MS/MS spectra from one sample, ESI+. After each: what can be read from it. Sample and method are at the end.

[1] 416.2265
1) 416.227, 8.0 [C20H34NO8+ precursor]
2) 242.140, 6.8 [C12H20NO4+]
3) 217.125, 10.6
4) 216.123, 100.0 [C10H18NO4+]
5) 213.123, 3.8
6) 202.108, 20.8 [C9H16NO4+]
7) 173.130, 8.4
8) 159.114, 3.6
9) 159.067, 32.7 [C7H11O4+]
10) 123.119, 14.2
11) 116.073, 5.1
12) 115.040, 3.6
13) 102.094, 4.8
14) 99.047, 3.7
ID: Ion C20H34NO8+, likely [M+H]+ of C20H33NO8; structure open. Confidence 0.95. tR 170 s.
Ranked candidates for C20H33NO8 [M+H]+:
0.17 COC(=O)CCC(=O)OCCN1C(C)(C)CC(OC(=O)CCC(=O)O)CC1(C)C (in silico)
0.83 none of these

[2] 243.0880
1) 243.087, 61.9 [C12H11N4O2+ precursor]
2) 217.080, 22.1
3) 216.077, 100.0 [C11H10N3O2+ (HCN lost)]
4) 200.083, 21.0 [C11H10N3O+ (HNCO lost)]
5) 199.065, 7.1
6) 198.068, 58.8 [C11H8N3O+ (CH3NO lost)]
7) 178.052, 3.1
8) 174.104, 5.0
9) 173.091, 18.6
10) 172.087, 95.8 [C10H10N3+ (C2HNO2 lost)]
11) 171.074, 4.4
12) 170.072, 24.0 [C10H8N3+ (C2H3NO2 lost)]
13) 157.066, 8.9
14) 146.083, 3.3
15) 145.076, 15.0 [C9H9N2+ (C3H2N2O2 lost)]
16) 130.061, 3.7
17) 118.069, 3.3
18) 116.056, 4.4
19) 103.058, 4.8
ID: [M+H]+ of lumichrome (C12H10N4O2); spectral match. Cc1cc2nc3nc(O)nc(O)c3nc2cc1C. Class: Organoheterocyclic compounds / Pteridines and derivatives. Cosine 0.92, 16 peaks. tR 200 s.

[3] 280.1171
1) 235.112, 3.4
2) 234.113, 32.8 [C13H16NO3+ (CH2O2 lost)]
3) 193.067, 5.3
4) 192.066, 51.9 [C10H10NO3+ (C4H8O2 lost)]
5) 179.053, 8.9
6) 178.051, 100.0 [C9H8NO3+]
7) 166.052, 5.4 [C8H8NO3+]
8) 151.043, 3.6
ID: Ion C14H18NO5+, likely [M+H]+ of C14H17NO5; structure open. Class: Carboxylic acids and derivatives. Confidence 1.00. tR 214 s.
Ranked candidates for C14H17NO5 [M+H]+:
0.22 CC(C)CC(C(=O)O)N1Cc2c(O)cc(O)cc2C1=O (in silico)
0.78 none of these

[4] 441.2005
1) 265.153, 7.4
2) 178.060, 13.4
3) 177.055, 100.0 [C10H9O3+]
4) 145.030, 26.5 [C9H5O2+]
5) 117.036, 4.8
ID: Formula C24H28N2O6, ion [M+H]+. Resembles Diferuloyl putrescine (COc1cc(C=CC(=O)NCCCCNC(=O)C=Cc2ccc(O)c(OC)c2)ccc1O) but not peak for peak; possibly an isomer. Class: Benzenoids / Phenols. tR 224 s.

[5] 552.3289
1) 464.239, 12.9
2) 185.078, 5.7
3) 184.074, 100.0 [C5H15NO4P+]
4) 125.002, 3.1
5) 104.110, 17.3
ID: Ion C26H51NO9P+, likely [M+H]+ of C26H50NO9P; structure open. Class: Glycerophospholipids. Confidence 0.98. tR 300 s.

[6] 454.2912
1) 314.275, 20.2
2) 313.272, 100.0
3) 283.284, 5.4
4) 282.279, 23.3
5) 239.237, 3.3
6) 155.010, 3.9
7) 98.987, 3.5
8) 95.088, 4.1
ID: [M+H]+ of LPE 16:0, C21H44NO7P (rule-based lipid annotation). tR 359 s.

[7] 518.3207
1) 518.321, 7.6 [C24H50NNaO7P+ precursor]
2) 460.251, 17.3
3) 459.248, 100.0 [C21H41NaO7P+ (C3H9N lost)]
4) 459.192, 4.1
5) 415.221, 3.1
6) 314.268, 3.9
7) 313.273, 48.3 [C19H37O3+]
8) 184.072, 19.6
9) 164.997, 5.4
10) 146.983, 33.1 [C2H5NaO4P+]
11) 105.114, 4.7
12) 104.109, 40.4
ID: [M+Na]+ of LPC 16:0, C24H50NO7P. Confidence 0.94. tR 362 s.

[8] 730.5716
1) 590.564, 16.7
2) 590.531, 13.7 [C34H73NO4P+]
3) 589.558, 48.2 [C39H73O3+]
4) 547.351, 8.2
5) 429.223, 53.8
6) 339.296, 13.3 [C24H37N+•]
7) 337.273, 16.1
8) 307.297, 11.9
9) 306.284, 12.0
10) 265.255, 10.6 [C18H33O+]
11) 263.233, 10.8
12) 241.194, 9.1
13) 229.145, 12.4 [C12H21O4+]
14) 227.123, 7.8
15) 207.173, 8.7
16) 191.145, 7.9 [C13H19O+]
17) 185.079, 13.4
18) 184.074, 100.0 [C5H15NO4P+]
19) 179.109, 10.7
20) 173.139, 7.8
21) 163.113, 10.6 [C11H15O+]
22) 161.139, 7.9
23) 147.116, 15.9
24) 133.098, 10.9
25) 121.101, 11.4 [C9H13+]
26) 118.052, 10.0
27) 109.100, 9.3
28) 95.089, 8.6
ID: Ion formula probably C41H81NO7P+. Class: Glycerophospholipids. Confidence 0.83. tR 452 s.

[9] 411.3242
1) 411.329, 5.5 [C28H43O2+ precursor]
2) 394.322, 4.2
3) 393.311, 9.4
4) 241.158, 3.4
5) 215.141, 6.8
6) 213.129, 4.3 [C15H17O+]
7) 201.125, 3.8
8) 192.111, 13.1
9) 191.107, 89.8 [C12H15O2+]
10) 187.112, 6.0 [C13H15O+]
11) 176.116, 3.9
12) 175.113, 21.8 [C12H15O+]
13) 174.100, 12.1
14) 173.097, 100.0 [C12H13O+]
15) 158.072, 3.6
16) 147.081, 5.7 [C10H11O+]
17) 145.099, 5.2
18) 107.089, 3.5
ID: Ion C28H43O2+, likely [M+H]+ of C28H42O2; structure open. Class: Steroids and steroid derivatives. Confidence 0.97. tR 465 s.
Ranked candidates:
0.18 C=C(CCC(C)C1CCC2C3=C(CCC21C)C1(C)CCC(O)CC1=CC3=O)C(C)C as [M+H]+ (in silico)
0.13 Ergosterol peroxide, CC(C)C(C)C=CC(C)C1CCC2C1(C)CCC1C23C=CC2(CC(O)CCC12C)OO3 as [M+H-H2O]+
0.69 none of these

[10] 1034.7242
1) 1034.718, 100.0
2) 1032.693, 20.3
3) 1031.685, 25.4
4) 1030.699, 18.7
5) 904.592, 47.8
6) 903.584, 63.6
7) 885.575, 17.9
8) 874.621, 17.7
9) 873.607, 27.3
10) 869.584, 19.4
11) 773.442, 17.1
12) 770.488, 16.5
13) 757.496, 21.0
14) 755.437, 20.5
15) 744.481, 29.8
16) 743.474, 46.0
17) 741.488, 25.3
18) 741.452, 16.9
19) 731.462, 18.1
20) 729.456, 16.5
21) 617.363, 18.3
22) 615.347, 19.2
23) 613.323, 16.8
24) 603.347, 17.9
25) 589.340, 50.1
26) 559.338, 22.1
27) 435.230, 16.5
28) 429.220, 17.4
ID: Unknown. tR 544 s.

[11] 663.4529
1) 663.456, 4.9 [C42H64O4P+ precursor]
2) 608.396, 8.2
3) 607.389, 19.6
4) 553.335, 3.3
5) 552.329, 17.5
6) 551.328, 49.1 [C34H48O4P+]
7) 497.270, 5.6
8) 496.268, 31.6
9) 495.264, 100.0
10) 440.205, 11.8
11) 439.202, 36.6
12) 383.141, 8.9 [C22H24O4P+]
ID: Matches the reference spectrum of Tris(2,4-di-tert-butylphenyl)phosphate. Formula C42H63O4P, ion [M+H]+, structure CC(C)(C)c1ccc(OP(=O)(Oc2ccc(C(C)(C)C)cc2C(C)(C)C)Oc2ccc(C(C)(C)C)cc2C(C)(C)C)c(C(C)(C)C)c1. Regioisomers cannot be ruled out by MS2. Class: Organic phosphoric acids and derivatives. tR 618 s.

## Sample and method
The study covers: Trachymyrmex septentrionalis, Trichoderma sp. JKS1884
Mass spectrometer: maXis
Treatment: PBS control
Time: day 0
Material: fungus garden
Extract: dichloromethane:methanol 2:1
Project: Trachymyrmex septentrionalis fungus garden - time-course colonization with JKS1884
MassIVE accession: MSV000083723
